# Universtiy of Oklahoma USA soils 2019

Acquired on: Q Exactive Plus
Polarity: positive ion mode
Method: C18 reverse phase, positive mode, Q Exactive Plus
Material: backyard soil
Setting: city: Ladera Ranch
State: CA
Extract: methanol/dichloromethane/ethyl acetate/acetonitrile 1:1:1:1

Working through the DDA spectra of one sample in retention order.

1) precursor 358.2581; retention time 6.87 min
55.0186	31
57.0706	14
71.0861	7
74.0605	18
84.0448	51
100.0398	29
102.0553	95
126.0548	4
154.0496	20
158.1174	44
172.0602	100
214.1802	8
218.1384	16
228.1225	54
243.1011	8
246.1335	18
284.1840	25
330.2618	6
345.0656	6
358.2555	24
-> Likely formula C19H35NO5 ([M+H]+, ion C19H36NO5+). Likely class: Carboxylic acids and derivatives.
Peak assignments: m/z 358.2555 C19H36NO5+ (precursor); m/z 246.1335 C11H20NO5+; m/z 228.1225 C11H18NO4+; m/z 218.1384 C10H20NO4+; m/z 214.1802 C12H24NO2+; m/z 172.0602 C7H10NO4+; m/z 158.1174 C8H16NO2+; m/z 154.0496 C7H8NO3+; m/z 126.0548 C6H8NO2+; m/z 102.0553 C4H8NO2+; m/z 100.0398 C4H6NO2+; m/z 84.0448 C4H6NO+; m/z 74.0605 C3H8NO+; m/z 71.0861 C5H11+; m/z 57.0706 C4H9+; m/z 55.0186 C3H3O+

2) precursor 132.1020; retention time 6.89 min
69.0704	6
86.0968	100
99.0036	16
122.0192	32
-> Likely formula C6H13NO2 ([M+H]+, ion C6H14NO2+). Likely class: Carboxylic acids and derivatives.
Peak assignments: m/z 86.0968 C5H12N+ (CH2O2 lost); m/z 69.0704 C5H9+ (CH5NO2 lost)
Ranked candidates for C6H13NO2 [M+H]+: Leucine, CC(C)CC(N)C(=O)O (30%); Isoleucine, CCC(C)C(N)C(=O)O (13%); Norleucine, CCCCC(N)C(=O)O (3%); not listed (54%)

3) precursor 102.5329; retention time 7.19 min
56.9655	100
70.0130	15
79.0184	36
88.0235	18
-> Not annotated.

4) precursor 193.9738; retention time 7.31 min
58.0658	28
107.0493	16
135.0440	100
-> Unassigned.

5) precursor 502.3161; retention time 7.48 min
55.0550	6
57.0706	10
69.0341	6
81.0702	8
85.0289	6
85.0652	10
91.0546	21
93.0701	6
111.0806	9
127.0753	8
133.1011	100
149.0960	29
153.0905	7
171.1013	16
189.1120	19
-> C29H40O6, [M+NH4]+: CCCc1ccc(C2OC(C(O)CO)C3OC(c4ccc(CCC)cc4)OC(CCC)C3O2)cc1 or an isomer (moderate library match). Class: Benzenoids / Benzene and substituted derivatives.
Peak assignments: m/z 189.1120 C9H17O4+; m/z 171.1013 C9H15O3+; m/z 153.0905 C9H13O2+; m/z 149.0960 C10H13O+; m/z 133.1011 C10H13+; m/z 91.0546 C7H7+; m/z 85.0652 C5H9O+

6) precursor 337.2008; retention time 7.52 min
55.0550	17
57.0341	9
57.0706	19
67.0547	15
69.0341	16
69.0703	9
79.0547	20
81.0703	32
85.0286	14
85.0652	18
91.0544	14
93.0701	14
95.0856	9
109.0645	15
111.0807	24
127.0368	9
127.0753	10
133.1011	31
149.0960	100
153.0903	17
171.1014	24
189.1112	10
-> Likely formula C19H28O5 ([M+H]+, ion C19H29O5+).
Peak assignments: m/z 171.1014 C9H15O3+; m/z 153.0903 C9H13O2+; m/z 149.0960 C10H13O+; m/z 133.1011 C10H13+; m/z 127.0753 C7H11O2+; m/z 111.0807 C7H11O+; m/z 109.0645 C7H9O+; m/z 95.0856 C7H11+; m/z 93.0701 C7H9+; m/z 91.0544 C7H7+; m/z 85.0652 C5H9O+; m/z 85.0286 C4H5O2+; m/z 81.0703 C6H9+; m/z 79.0547 C6H7+; m/z 69.0703 C5H9+; m/z 69.0341 C4H5O+; m/z 67.0547 C5H7+; m/z 57.0706 C4H9+; m/z 57.0341 C3H5O+; m/z 55.0550 C4H7+

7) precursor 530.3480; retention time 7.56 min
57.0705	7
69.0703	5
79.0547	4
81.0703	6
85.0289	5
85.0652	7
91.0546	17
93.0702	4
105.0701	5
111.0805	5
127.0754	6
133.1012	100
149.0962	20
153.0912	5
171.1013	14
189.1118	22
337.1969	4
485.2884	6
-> Likely formula C31H44O6 ([M+NH4]+, ion C31H48NO6+). Likely class: Benzene and substituted derivatives.
Peak assignments: m/z 189.1118 C9H17O4+; m/z 171.1013 C9H15O3+; m/z 153.0912 C9H13O2+; m/z 149.0962 C10H13O+; m/z 133.1012 C10H13+; m/z 127.0754 C7H11O2+; m/z 111.0805 C7H11O+; m/z 105.0701 C8H9+; m/z 93.0702 C7H9+; m/z 91.0546 C7H7+; m/z 85.0652 C5H9O+; m/z 85.0289 C4H5O2+; m/z 81.0703 C6H9+; m/z 79.0547 C6H7+; m/z 69.0703 C5H9+; m/z 57.0705 C4H9+

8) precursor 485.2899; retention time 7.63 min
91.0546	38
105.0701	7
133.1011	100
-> C29H40O6, [M+H]+: CCCc1ccc(C2OC(C(O)CO)C3OC(c4ccc(CCC)cc4)OC(CCC)C3O2)cc1 or an isomer (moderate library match).
Peak assignments: m/z 133.1011 C10H13+; m/z 105.0701 C8H9+; m/z 91.0546 C7H7+

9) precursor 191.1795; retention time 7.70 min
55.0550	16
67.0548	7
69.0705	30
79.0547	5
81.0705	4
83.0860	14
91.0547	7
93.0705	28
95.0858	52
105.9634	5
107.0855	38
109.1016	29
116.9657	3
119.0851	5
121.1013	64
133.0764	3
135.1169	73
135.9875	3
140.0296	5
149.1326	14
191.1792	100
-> The ion is C14H23+.
Peak assignments: m/z 191.1792 C14H23+ (precursor); m/z 149.1326 C11H17+ (C3H6 lost); m/z 135.1169 C10H15+ (C4H8 lost); m/z 121.1013 C9H13+ (C5H10 lost); m/z 119.0851 C9H11+ (C5H12 lost); m/z 109.1016 C8H13+ (C6H10 lost); m/z 107.0855 C8H11+ (C6H12 lost); m/z 95.0858 C7H11+ (C7H12 lost); m/z 93.0705 C7H9+ (C7H14 lost); m/z 91.0547 C7H7+; m/z 83.0860 C6H11+; m/z 81.0705 C6H9+; m/z 79.0547 C6H7+; m/z 69.0705 C5H9+; m/z 67.0548 C5H7+; m/z 55.0550 C4H7+

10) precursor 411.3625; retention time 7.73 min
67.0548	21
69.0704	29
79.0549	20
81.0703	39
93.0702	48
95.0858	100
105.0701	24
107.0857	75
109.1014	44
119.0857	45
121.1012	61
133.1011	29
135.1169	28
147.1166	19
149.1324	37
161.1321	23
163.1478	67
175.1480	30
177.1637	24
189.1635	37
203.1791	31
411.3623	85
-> The ion is C29H47O+. Likely class: Prenol lipids.
Peak assignments: m/z 411.3623 C29H47O+ (precursor); m/z 203.1791 C15H23+; m/z 189.1635 C14H21+; m/z 177.1637 C13H21+; m/z 175.1480 C13H19+; m/z 163.1478 C12H19+; m/z 161.1321 C12H17+; m/z 149.1324 C11H17+; m/z 147.1166 C11H15+; m/z 135.1169 C10H15+; m/z 133.1011 C10H13+; m/z 121.1012 C9H13+; m/z 119.0857 C9H11+; m/z 109.1014 C8H13+; m/z 107.0857 C8H11+; m/z 105.0701 C8H9+; m/z 95.0858 C7H11+; m/z 93.0702 C7H9+; m/z 81.0703 C6H9+; m/z 79.0549 C6H7+; m/z 69.0704 C5H9+; m/z 67.0548 C5H7+

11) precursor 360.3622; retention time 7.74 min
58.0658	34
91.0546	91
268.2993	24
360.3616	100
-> [M]+ of C25H46N: Cetalkonium, CCCCCCCCCCCCCCCC[N+](C)(C)Cc1ccccc1, or an isomer much like it. Likely class: Benzene and substituted derivatives.
Peak assignments: m/z 360.3616 C25H46N+ (precursor); m/z 91.0546 C7H7+; m/z 58.0658 C3H8N+
Ranked candidates for C25H46N [M]+: Cetalkonium, CCCCCCCCCCCCCCCC[N+](C)(C)Cc1ccccc1 (97%); not listed (3%)

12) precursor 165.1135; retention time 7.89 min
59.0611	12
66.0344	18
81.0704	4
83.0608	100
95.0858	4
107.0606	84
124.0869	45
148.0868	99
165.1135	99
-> The ion is C8H13N4+.
Peak assignments: m/z 165.1135 C8H13N4+ (precursor); m/z 148.0868 C8H10N3+ (NH3 lost); m/z 124.0869 C6H10N3+ (C2H3N lost); m/z 107.0606 C6H7N2+ (C2H6N2 lost); m/z 83.0608 C4H7N2+ (C4H6N2 lost); m/z 81.0704 C6H9+ (C2H4N4 lost); m/z 66.0344 C4H4N+ (C4H9N3 lost); m/z 59.0611 C2H7N2+

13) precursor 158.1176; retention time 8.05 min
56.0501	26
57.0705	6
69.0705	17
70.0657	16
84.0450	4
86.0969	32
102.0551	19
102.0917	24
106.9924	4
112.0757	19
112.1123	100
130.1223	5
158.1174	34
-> Likely formula C8H15NO2 ([M+H]+, ion C8H16NO2+).
Peak assignments: m/z 158.1174 C8H16NO2+ (precursor); m/z 130.1223 C7H16NO+ (CO lost); m/z 112.1123 C7H14N+ (CH2O2 lost); m/z 112.0757 C6H10NO+ (C2H6O lost); m/z 102.0917 C5H12NO+ (C3H4O lost); m/z 102.0551 C4H8NO2+ (C4H8 lost); m/z 86.0969 C5H12N+ (C3H4O2 lost); m/z 84.0450 C4H6NO+ (C4H10O lost); m/z 70.0657 C4H8N+ (C4H8O2 lost); m/z 69.0705 C5H9+ (C3H7NO2 lost); m/z 57.0705 C4H9+; m/z 56.0501 C3H6N+
Ranked candidates for C8H15NO2 [M+H]+: 2-(ethenylamino)-4-methylpentanoic acid, C=CNC(CC(C)C)C(=O)O (13%); 2-methyl-4-(2-methylpropyl)-1,3-oxazolidin-5-one, CC(C)CC1NC(C)OC1=O (4%); not listed (83%)

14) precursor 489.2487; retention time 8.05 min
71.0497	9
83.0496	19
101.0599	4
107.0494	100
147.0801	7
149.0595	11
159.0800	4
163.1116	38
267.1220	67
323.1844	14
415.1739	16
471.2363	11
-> Likely formula C27H36O8 ([M+H]+, ion C27H37O8+).
Peak assignments: m/z 163.1116 C11H15O+; m/z 159.0800 C11H11O+; m/z 149.0595 C9H9O2+; m/z 147.0801 C10H11O+; m/z 107.0494 C7H7O+; m/z 101.0599 C5H9O2+; m/z 83.0496 C5H7O+; m/z 71.0497 C4H7O+
Ranked candidates for C27H36O8 [M+H]+: CC(C)(C)c1cc(CCC(=O)OCC(CO)(CO)COC(=O)CCc2ccc(O)cc2)ccc1O (in silico) (19%); not listed (81%)

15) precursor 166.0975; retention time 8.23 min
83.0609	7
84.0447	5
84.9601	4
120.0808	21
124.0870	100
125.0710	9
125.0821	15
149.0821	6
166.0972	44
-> Likely formula C8H11N3O ([M+H]+, ion C8H12N3O+).
Peak assignments: m/z 166.0972 C8H12N3O+ (precursor); m/z 125.0710 C6H9N2O+ (C2H3N lost); m/z 124.0870 C6H10N3+ (C2H2O lost); m/z 84.0447 C4H6NO+ (C4H6N2 lost); m/z 83.0609 C4H7N2+ (C4H5NO lost)

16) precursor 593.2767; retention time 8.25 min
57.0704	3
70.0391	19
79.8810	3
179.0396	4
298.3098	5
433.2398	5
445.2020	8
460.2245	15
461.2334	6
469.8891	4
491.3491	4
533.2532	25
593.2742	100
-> Unknown.

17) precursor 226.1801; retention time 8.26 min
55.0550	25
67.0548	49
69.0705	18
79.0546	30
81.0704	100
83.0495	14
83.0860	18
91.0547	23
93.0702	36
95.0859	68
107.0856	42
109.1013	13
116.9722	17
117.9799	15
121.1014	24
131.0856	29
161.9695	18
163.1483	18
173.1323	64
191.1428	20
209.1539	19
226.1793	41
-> The ion is C13H24NO2+.
Peak assignments: m/z 226.1793 C13H24NO2+ (precursor); m/z 209.1539 C13H21O2+ (NH3 lost); m/z 191.1428 C13H19O+ (H2O + NH3 lost); m/z 173.1323 C13H17+ (2 H2O + NH3 lost); m/z 163.1483 C12H19+ (CH5NO2 lost); m/z 131.0856 C10H11+ (C3H13NO2 lost); m/z 121.1014 C9H13+; m/z 109.1013 C8H13+; m/z 107.0856 C8H11+; m/z 95.0859 C7H11+; m/z 93.0702 C7H9+; m/z 91.0547 C7H7+; m/z 83.0860 C6H11+; m/z 83.0495 C5H7O+; m/z 81.0704 C6H9+; m/z 79.0546 C6H7+; m/z 69.0705 C5H9+; m/z 67.0548 C5H7+; m/z 55.0550 C4H7+

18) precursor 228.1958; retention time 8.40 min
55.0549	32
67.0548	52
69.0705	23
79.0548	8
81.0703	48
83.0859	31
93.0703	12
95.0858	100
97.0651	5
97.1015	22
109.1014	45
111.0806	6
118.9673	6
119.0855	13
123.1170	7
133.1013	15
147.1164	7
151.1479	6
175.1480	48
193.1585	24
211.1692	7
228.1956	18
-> The ion is C13H26NO2+.
Peak assignments: m/z 228.1956 C13H26NO2+ (precursor); m/z 211.1692 C13H23O2+ (NH3 lost); m/z 193.1585 C13H21O+ (H2O + NH3 lost); m/z 175.1480 C13H19+ (2 H2O + NH3 lost); m/z 151.1479 C11H19+ (C2H7NO2 lost); m/z 147.1164 C11H15+ (C2H11NO2 lost); m/z 133.1013 C10H13+ (C3H13NO2 lost); m/z 123.1170 C9H15+; m/z 119.0855 C9H11+; m/z 111.0806 C7H11O+; m/z 109.1014 C8H13+; m/z 97.1015 C7H13+; m/z 97.0651 C6H9O+; m/z 95.0858 C7H11+; m/z 93.0703 C7H9+; m/z 83.0859 C6H11+; m/z 81.0703 C6H9+; m/z 79.0548 C6H7+; m/z 69.0705 C5H9+; m/z 67.0548 C5H7+; m/z 55.0549 C4H7+

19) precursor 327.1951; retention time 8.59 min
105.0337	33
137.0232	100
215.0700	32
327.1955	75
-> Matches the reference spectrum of Octabenzone. Formula C21H26O3, ion [M+H]+, structure CCCCCCCCOc1ccc(C(=O)c2ccccc2)c(O)c1. Class: Benzenoids / Benzene and substituted derivatives.
Peak assignments: m/z 327.1955 C21H27O3+ (precursor); m/z 215.0700 C13H11O3+; m/z 137.0232 C7H5O3+; m/z 105.0337 C7H5O+ benzoyl

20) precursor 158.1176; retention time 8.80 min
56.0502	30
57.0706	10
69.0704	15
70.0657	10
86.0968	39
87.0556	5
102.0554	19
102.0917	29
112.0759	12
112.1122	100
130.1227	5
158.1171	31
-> Likely formula C8H15NO2 ([M+H]+, ion C8H16NO2+).
Peak assignments: m/z 158.1171 C8H16NO2+ (precursor); m/z 130.1227 C7H16NO+ (CO lost); m/z 112.1122 C7H14N+ (CH2O2 lost); m/z 112.0759 C6H10NO+ (C2H6O lost); m/z 102.0917 C5H12NO+ (C3H4O lost); m/z 102.0554 C4H8NO2+ (C4H8 lost); m/z 86.0968 C5H12N+ (C3H4O2 lost); m/z 70.0657 C4H8N+ (C4H8O2 lost); m/z 69.0704 C5H9+ (C3H7NO2 lost); m/z 57.0706 C4H9+; m/z 56.0502 C3H6N+
Ranked candidates for C8H15NO2 [M+H]+: 2-(ethenylamino)-4-methylpentanoic acid, C=CNC(CC(C)C)C(=O)O (13%); 2-methyl-4-(2-methylpropyl)-1,3-oxazolidin-5-one, CC(C)CC1NC(C)OC1=O (4%); not listed (83%)

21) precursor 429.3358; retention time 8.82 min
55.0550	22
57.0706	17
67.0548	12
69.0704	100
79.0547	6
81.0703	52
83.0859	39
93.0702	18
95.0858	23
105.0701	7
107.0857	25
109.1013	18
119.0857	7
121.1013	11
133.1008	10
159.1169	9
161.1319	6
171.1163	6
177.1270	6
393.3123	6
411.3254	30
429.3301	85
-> [M+H]+ of C28H44O3. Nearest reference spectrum Ergosterol peroxide, CC(C)C(C)C=CC(C)C1CCC2C1(C)CCC1C23C=CC2(CC(O)CCC12C)OO3; the fit is partial, so an isomer is as likely.
Peak assignments: m/z 411.3254 C28H43O2+ (H2O lost); m/z 171.1163 C13H15+; m/z 161.1319 C12H17+; m/z 159.1169 C12H15+; m/z 133.1008 C10H13+; m/z 121.1013 C9H13+; m/z 119.0857 C9H11+; m/z 109.1013 C8H13+; m/z 107.0857 C8H11+; m/z 105.0701 C8H9+; m/z 95.0858 C7H11+; m/z 93.0702 C7H9+; m/z 83.0859 C6H11+; m/z 81.0703 C6H9+; m/z 79.0547 C6H7+; m/z 69.0704 C5H9+; m/z 67.0548 C5H7+; m/z 57.0706 C4H9+; m/z 55.0550 C4H7+

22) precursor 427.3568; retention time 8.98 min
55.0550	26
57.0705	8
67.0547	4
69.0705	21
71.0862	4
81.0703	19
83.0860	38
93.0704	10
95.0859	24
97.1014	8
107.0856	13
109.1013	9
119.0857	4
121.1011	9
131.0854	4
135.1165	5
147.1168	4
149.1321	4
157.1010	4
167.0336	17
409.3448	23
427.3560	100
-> Likely formula C29H46O2 ([M+H]+, ion C29H47O2+). Likely class: Steroids and steroid derivatives.
Peak assignments: m/z 427.3560 C29H47O2+ (precursor); m/z 157.1010 C12H13+; m/z 149.1321 C11H17+; m/z 147.1168 C11H15+; m/z 135.1165 C10H15+; m/z 131.0854 C10H11+; m/z 121.1011 C9H13+; m/z 119.0857 C9H11+; m/z 109.1013 C8H13+; m/z 107.0856 C8H11+; m/z 97.1014 C7H13+; m/z 95.0859 C7H11+; m/z 93.0704 C7H9+; m/z 83.0860 C6H11+; m/z 81.0703 C6H9+; m/z 71.0862 C5H11+; m/z 69.0705 C5H9+; m/z 67.0547 C5H7+; m/z 57.0705 C4H9+; m/z 55.0550 C4H7+
Ranked candidates for C29H46O2 [M+H]+: 6-Hydroxystigmasta-4,22-dien-3-one, CCC(C=CC(C)C1CCC2C3CC(O)C4=CC(=O)CCC4(C)C3CCC12C)C(C)C (10%); 7-Oxostigmasterol, CCC(C=CC(C)C1CCC2C3C(=O)C=C4CC(O)CCC4(C)C3CCC12C)C(C)C (10%); CCC(C=CC(C)C1CCC2C3CC(=O)C4CC5OC5CC4(C)C3CCC12C)C(C)C (7%); CCC(C=CC(C)C1CCC2C3CC=C4CC(O)CC(=O)C4(C)C3CCC12C)C(C)C (4%); not listed (69%)

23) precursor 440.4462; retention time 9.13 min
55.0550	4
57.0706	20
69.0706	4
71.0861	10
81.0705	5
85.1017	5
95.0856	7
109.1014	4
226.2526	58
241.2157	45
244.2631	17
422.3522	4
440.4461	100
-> Likely formula C28H57NO2 ([M+H]+, ion C28H58NO2+). Likely class: Fatty Acyls.
Peak assignments: m/z 440.4461 C28H58NO2+ (precursor); m/z 244.2631 C15H34NO+; m/z 241.2157 C15H29O2+; m/z 226.2526 C15H32N+; m/z 109.1014 C8H13+; m/z 95.0856 C7H11+; m/z 85.1017 C6H13+; m/z 81.0705 C6H9+; m/z 71.0861 C5H11+; m/z 69.0706 C5H9+; m/z 57.0706 C4H9+; m/z 55.0550 C4H7+

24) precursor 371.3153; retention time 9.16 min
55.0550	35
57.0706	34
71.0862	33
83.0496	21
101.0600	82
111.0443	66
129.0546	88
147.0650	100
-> Putatively Di(2-ethylhexyl) adipate (C22H42O4, [M+H]+): CCCCC(CC)COC(=O)CCCCC(=O)OCC(CC)CCCC.
Peak assignments: m/z 147.0650 C6H11O4+; m/z 129.0546 C6H9O3+; m/z 111.0443 C6H7O2+; m/z 101.0600 C5H9O2+; m/z 83.0496 C5H7O+; m/z 71.0862 C5H11+; m/z 57.0706 C4H9+; m/z 55.0550 C4H7+

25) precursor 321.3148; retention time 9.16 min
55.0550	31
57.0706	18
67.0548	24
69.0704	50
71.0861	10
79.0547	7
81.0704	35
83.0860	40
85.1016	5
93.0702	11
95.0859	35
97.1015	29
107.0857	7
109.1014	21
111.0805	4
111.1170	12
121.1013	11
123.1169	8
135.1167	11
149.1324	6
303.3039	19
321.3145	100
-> The ion is C22H41O+. Likely class: Fatty Acyls.
Peak assignments: m/z 321.3145 C22H41O+ (precursor); m/z 149.1324 C11H17+; m/z 135.1167 C10H15+; m/z 123.1169 C9H15+; m/z 121.1013 C9H13+; m/z 111.1170 C8H15+; m/z 111.0805 C7H11O+; m/z 109.1014 C8H13+; m/z 107.0857 C8H11+; m/z 97.1015 C7H13+; m/z 95.0859 C7H11+; m/z 93.0702 C7H9+; m/z 85.1016 C6H13+; m/z 83.0860 C6H11+; m/z 81.0704 C6H9+; m/z 79.0547 C6H7+; m/z 71.0861 C5H11+; m/z 69.0704 C5H9+; m/z 67.0548 C5H7+; m/z 57.0706 C4H9+; m/z 55.0550 C4H7+
